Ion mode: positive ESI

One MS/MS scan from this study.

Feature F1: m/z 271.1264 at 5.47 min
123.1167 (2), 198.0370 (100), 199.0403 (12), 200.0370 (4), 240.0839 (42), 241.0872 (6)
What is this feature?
C16H19N2S+; most likely C16H18N2S as [M+H]+. No structure assigned. Class: Benzothiazines.
Fragment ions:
240.0839 = C15H14NS+ (loss of CH5N)
198.0370 = C12H8NS+ (loss of C4H11N)
Structure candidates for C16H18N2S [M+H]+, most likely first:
N-methyl-1-phenothiazin-10-ylpropan-2-amine, CNC(C)CN1c2ccccc2Sc2ccccc21 0.46
something else 0.54
